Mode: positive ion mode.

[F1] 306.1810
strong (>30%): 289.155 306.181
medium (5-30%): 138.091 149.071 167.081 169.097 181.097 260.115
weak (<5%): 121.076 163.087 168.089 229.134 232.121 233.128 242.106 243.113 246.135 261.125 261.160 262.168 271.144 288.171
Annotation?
Ion formula probably C16H24N3O3+. (p = 0.86). Eluted at 2.6 min.
Assigned peaks: 138.091 C8H12NO+; 149.071 C8H9N2O+; 163.087 C9H11N2O+; 167.081 C8H11N2O2+; 169.097 C8H13N2O2+; 181.097 C9H13N2O2+; 229.134 C14H17N2O+; 233.128 C13H17N2O2+; 243.113 C14H15N2O2+; 260.115 C14H16N2O3+•; 261.160 C15H21N2O2+; 271.144 C16H19N2O2+; 288.171 C16H22N3O2+; 289.155 C16H21N2O3+; 306.181 C16H24N3O3+ precursor

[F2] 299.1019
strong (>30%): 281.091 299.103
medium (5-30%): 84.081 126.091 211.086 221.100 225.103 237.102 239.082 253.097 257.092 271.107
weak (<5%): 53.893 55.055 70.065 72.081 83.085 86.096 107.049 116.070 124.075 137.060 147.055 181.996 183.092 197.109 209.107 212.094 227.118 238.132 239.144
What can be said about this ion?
Ion C16H15N2O4+, likely [M+H]+ of C16H14N2O4; structure open. (p = 0.71). Eluted at 2.7 min.
Assigned peaks: 55.055 C4H7+; 70.065 C4H8N+; 107.049 C7H7O+; 124.075 C7H10NO+; 147.055 C8H7N2O+; 183.092 C12H11N2+; 209.107 C14H13N2+; 211.086 C13H11N2O+; 225.103 C14H13N2O+; 237.102 C15H13N2O+; 239.082 C14H11N2O2+; 253.097 C15H13N2O2+; 257.092 C14H13N2O3+; 271.107 C15H15N2O3+; 281.091 C16H13N2O3+; 299.103 C16H15N2O4+ precursor
Chance of each structure for C16H14N2O4 [M+H]+: Nybomycin, Cc1cc(=O)n2c3c(c4c(cc13)c(CO)cc(=O)n4C)OC2, p=11%; not listed, p=89%

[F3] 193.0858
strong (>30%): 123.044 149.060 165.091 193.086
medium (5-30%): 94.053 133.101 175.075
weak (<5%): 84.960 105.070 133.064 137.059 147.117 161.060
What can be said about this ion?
The ion is C11H13O3+. (p = 1.00). Eluted at 2.7 min.
Assigned peaks: 123.044 C7H7O2+; 133.064 C9H9O+; 149.060 C9H9O2+; 161.060 C10H9O2+; 165.091 C10H13O2+; 175.075 C11H11O2+; 193.086 C11H13O3+ precursor

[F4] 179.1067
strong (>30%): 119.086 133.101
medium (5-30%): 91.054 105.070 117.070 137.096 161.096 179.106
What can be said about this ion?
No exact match. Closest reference: 3-hydroxy-4,6-nonadienoic acid, CCC=CC=CC(O)CC(=O)O ([M+H-H2O]+ 153.0910), shifted by +26.0157 (+C2H2). 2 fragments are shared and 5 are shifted. That gives C11H15O2+. Reads as C2H2 more (two carbons and a double bond). The link is tentative. Eluted at 2.6 min.
Assigned peaks: 91.054 C7H7+; 105.070 C8H9+; 117.070 C9H9+; 119.086 C9H11+; 133.101 C10H13+; 137.096 C9H13O+; 161.096 C11H13O+; 179.106 C11H15O2+ precursor

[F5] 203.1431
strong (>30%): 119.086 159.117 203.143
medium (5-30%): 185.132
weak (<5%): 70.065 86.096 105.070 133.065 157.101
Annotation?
The ion is C14H19O+. (p = 0.99). Eluted at 2.8 min.
Assigned peaks: 119.086 C9H11+; 133.065 C9H9O+; 159.117 C12H15+; 185.132 C14H17+; 203.143 C14H19O+ precursor

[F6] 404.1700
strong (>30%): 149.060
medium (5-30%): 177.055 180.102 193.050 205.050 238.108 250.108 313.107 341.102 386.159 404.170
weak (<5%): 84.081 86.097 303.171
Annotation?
The ion is C21H26NO7+. (p = 0.99). Eluted at 2.8 min.
Assigned peaks: 86.097 C5H12N+; 149.060 C9H9O2+; 177.055 C10H9O3+; 180.102 C10H14NO2+; 193.050 C10H9O4+; 205.050 C11H9O4+; 238.108 C12H16NO4+; 250.108 C13H16NO4+; 313.107 C18H17O5+; 341.102 C19H17O6+; 386.159 C21H24NO6+; 404.170 C21H26NO7+ precursor

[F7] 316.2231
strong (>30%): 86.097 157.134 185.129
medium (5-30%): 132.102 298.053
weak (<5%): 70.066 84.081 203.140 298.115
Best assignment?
Ion C15H30N3O4+, likely [M+H]+ of C15H29N3O4; structure open. (p = 0.98). Eluted at 2.5 min.
Assigned peaks: 84.081 C5H10N+; 86.097 C5H12N+; 132.102 C6H14NO2+; 157.134 C8H17N2O+; 185.129 C9H17N2O2+
Chance of each structure for C15H29N3O4 [M+H]+: Ala-Ile-Ile, CCC(C)C(NC(=O)C(NC(=O)C(C)N)C(C)CC)C(=O)O, p=8%; Ala-Ile-Leu, CCC(C)C(NC(=O)C(C)N)C(=O)NC(CC(C)C)C(=O)O, p=6%; Ala-Leu-Ile, CCC(C)C(NC(=O)C(CC(C)C)NC(=O)C(C)N)C(=O)O, p=5%; Ala-Leu-Leu, CC(C)CC(NC(=O)C(CC(C)C)NC(=O)C(C)N)C(=O)O, p=3%; not listed, p=78%

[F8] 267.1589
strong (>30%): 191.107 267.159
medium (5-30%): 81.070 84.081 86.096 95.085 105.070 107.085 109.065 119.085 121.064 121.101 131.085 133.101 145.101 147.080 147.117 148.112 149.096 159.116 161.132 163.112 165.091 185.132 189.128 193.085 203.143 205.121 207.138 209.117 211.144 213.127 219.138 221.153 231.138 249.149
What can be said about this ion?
Precursor ion composition C15H23O4+; no structure assigned. Eluted at 2.6 min.
Assigned peaks: 81.070 C6H9+; 95.085 C7H11+; 105.070 C8H9+; 107.085 C8H11+; 109.065 C7H9O+; 119.085 C9H11+; 121.064 C8H9O+; 121.101 C9H13+; 131.085 C10H11+; 133.101 C10H13+; 145.101 C11H13+; 147.080 C10H11O+; 147.117 C11H15+; 149.096 C10H13O+; 159.116 C12H15+; 161.132 C12H17+; 163.112 C11H15O+; 165.091 C10H13O2+; 185.132 C14H17+; 189.128 C13H17O+; 191.107 C12H15O2+; 193.085 C11H13O3+; 203.143 C14H19O+; 205.121 C13H17O2+; 207.138 C13H19O2+; 209.117 C12H17O3+; 213.127 C15H17O+; 219.138 C14H19O2+; 221.153 C14H21O2+; 231.138 C15H19O2+; 249.149 C15H21O3+; 267.159 C15H23O4+ precursor

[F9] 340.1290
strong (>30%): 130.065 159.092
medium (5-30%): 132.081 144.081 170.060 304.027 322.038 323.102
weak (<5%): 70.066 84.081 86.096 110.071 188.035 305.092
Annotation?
Ion C18H18N3O4+, likely [M+H]+ of C18H17N3O4; structure open. (p = 0.96). Eluted at 2.7 min.
Assigned peaks: 130.065 C9H8N+; 132.081 C9H10N+; 144.081 C10H10N+; 159.092 C10H11N2+; 170.060 C11H8NO+; 305.092 C18H13N2O3+; 323.102 C18H15N2O4+
Chance of each structure for C18H17N3O4 [M+H]+: NC(Cc1c[nH]c2ccccc12)C(=O)Nc1ccc(O)c(C(=O)O)c1 (in silico), p=22%; not listed, p=78%

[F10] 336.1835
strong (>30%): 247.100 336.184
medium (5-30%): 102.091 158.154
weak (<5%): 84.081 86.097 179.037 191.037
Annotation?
C18H26ClN3O, seen as [M+H]+. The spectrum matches Hydroxychloroquine, CCN(CCO)CCCC(C)Nc1ccnc2cc(Cl)ccc12 (MSI level 2). Eluted at 2.9 min.
Assigned peaks: 84.081 C5H10N+; 102.091 C5H12NO+; 158.154 C9H20NO+; 179.037 C9H8ClN2+; 191.037 C10H8ClN2+; 247.100 C14H16ClN2+; 336.184 C18H27ClN3O+ precursor

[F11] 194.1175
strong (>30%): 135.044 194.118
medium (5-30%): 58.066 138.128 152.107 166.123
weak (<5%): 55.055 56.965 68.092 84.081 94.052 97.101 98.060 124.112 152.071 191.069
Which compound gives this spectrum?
The ion is C11H16NO2+. (p = 0.99). Eluted at 2.8 min.
Assigned peaks: 55.055 C4H7+; 58.066 C3H8N+; 84.081 C5H10N+; 97.101 C7H13+; 98.060 C5H8NO+; 124.112 C8H14N+; 135.044 C8H7O2+; 138.128 C9H16N+; 152.071 C8H10NO2+; 152.107 C9H14NO+; 166.123 C10H16NO+; 194.118 C11H16NO2+ precursor

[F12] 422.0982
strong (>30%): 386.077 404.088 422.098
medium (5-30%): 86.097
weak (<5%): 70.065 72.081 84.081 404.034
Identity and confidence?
Formula only (level 4): C21H15N3O7, [M+H]+. Eluted at 2.7 min.
Assigned peaks: 386.077 C21H12N3O5+; 404.088 C21H14N3O6+; 422.098 C21H16N3O7+ precursor

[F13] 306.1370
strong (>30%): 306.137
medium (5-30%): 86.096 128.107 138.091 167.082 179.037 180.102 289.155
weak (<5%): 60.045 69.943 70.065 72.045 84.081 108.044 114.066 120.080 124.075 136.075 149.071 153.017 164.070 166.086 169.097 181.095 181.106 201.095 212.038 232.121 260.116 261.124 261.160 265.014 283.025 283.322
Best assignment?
Ion C16H21ClN3O+, likely [M+H]+ of C16H20ClN3O; structure open. (p = 0.97). Eluted at 2.7 min.
Assigned peaks: 60.045 C2H6NO+; 70.065 C4H8N+; 72.045 C3H6NO+; 84.081 C5H10N+; 86.096 C5H12N+; 108.044 C6H6NO+; 114.066 C4H8N3O+; 120.080 C8H10N+; 124.075 C7H10NO+; 128.107 C7H14NO+; 136.075 C8H10NO+; 138.091 C8H12NO+; 149.071 C8H9N2O+; 179.037 C9H8ClN2+; 306.137 C16H21ClN3O+ precursor
Chance of each structure for C16H20ClN3O [M+H]+: CC(=O)NCCCC(C)Nc1ccnc2cc(Cl)ccc12, p=24%; CC(=O)NCCCCCNc1ccnc2cc(Cl)ccc12 (in silico), p=3%; not listed, p=73%

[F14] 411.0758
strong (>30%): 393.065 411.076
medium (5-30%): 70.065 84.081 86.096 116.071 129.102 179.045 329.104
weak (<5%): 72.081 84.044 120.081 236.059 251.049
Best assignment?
Ion C19H15N4O5S+, likely [M+H]+ of C19H14N4O5S; structure open. (p = 0.95). Eluted at 2.5 min.
Assigned peaks: 179.045 C8H7N2O3+; 329.104 C19H13N4O2+; 393.065 C19H13N4O4S+; 411.076 C19H15N4O5S+ precursor

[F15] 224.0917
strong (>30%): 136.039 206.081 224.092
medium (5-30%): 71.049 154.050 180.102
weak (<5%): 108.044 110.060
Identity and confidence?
Ion C11H14NO4+, likely [M+H]+ of C11H13NO4; structure open. Likely class: Benzene and substituted derivatives. (p = 1.00). Eluted at 2.9 min.
Assigned peaks: 71.049 C4H7O+; 108.044 C6H6NO+; 110.060 C6H8NO+; 136.039 C7H6NO2+; 154.050 C7H8NO3+; 180.102 C10H14NO2+; 206.081 C11H12NO3+; 224.092 C11H14NO4+ precursor
Chance of each structure for C11H13NO4 [M+H]+: 5-(butanoylamino)-2-hydroxybenzoic acid, CCCC(=O)Nc1ccc(O)c(C(=O)O)c1, p=47%; 2-hydroxy-5-(2-methylpropanoylamino)benzoic acid, CC(C)C(=O)Nc1ccc(O)c(C(=O)O)c1, p=7%; not listed, p=46%

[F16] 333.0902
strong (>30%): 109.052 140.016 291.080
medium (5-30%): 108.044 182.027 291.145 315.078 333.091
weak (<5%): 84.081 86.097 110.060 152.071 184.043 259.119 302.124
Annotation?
Ion C16H17N2O4S+, likely [M+H]+ of C16H16N2O4S; structure open. (p = 0.99). Eluted at 2.6 min.
Assigned peaks: 84.081 C5H10N+; 108.044 C6H6NO+; 109.052 C6H7NO+•; 140.016 C6H6NOS+; 152.071 C8H10NO2+; 182.027 C8H8NO2S+; 291.080 C14H15N2O3S+; 333.091 C16H17N2O4S+ precursor

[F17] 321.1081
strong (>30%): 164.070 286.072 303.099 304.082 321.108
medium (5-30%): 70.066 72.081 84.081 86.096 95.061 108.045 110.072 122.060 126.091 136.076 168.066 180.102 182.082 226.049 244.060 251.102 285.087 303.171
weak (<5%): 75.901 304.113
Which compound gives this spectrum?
The ion is C15H17N2O6+. (p = 0.98). Eluted at 2.6 min.
Assigned peaks: 70.066 C4H8N+; 72.081 C4H10N+; 84.081 C5H10N+; 86.096 C5H12N+; 95.061 C5H7N2+; 108.045 C6H6NO+; 122.060 C7H8NO+; 126.091 C7H12NO+; 136.076 C8H10NO+; 164.070 C9H10NO2+; 168.066 C8H10NO3+; 180.102 C10H14NO2+; 182.082 C9H12NO3+; 244.060 C13H10NO4+; 251.102 C12H15N2O4+; 285.087 C15H13N2O4+; 304.082 C15H14NO6+; 321.108 C15H17N2O6+ precursor

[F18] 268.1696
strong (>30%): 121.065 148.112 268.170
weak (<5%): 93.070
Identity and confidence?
The ion is C18H22NO+. (p = 0.99). Eluted at 2.8 min.
Assigned peaks: 93.070 C7H9+; 121.065 C8H9O+; 148.112 C10H14N+; 268.170 C18H22NO+ precursor

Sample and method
Source: Homo sapiens
Instrument: Q Exactive
Material: feces
Time: 14 days after diet start
Treatment: Rox diet
Clinical group: rheumatoid arthritis
Title: Pilot Data - Human Rheumatoid arthritis
Keywords: blood serum, blood plasma, fecal, human, metabolomics
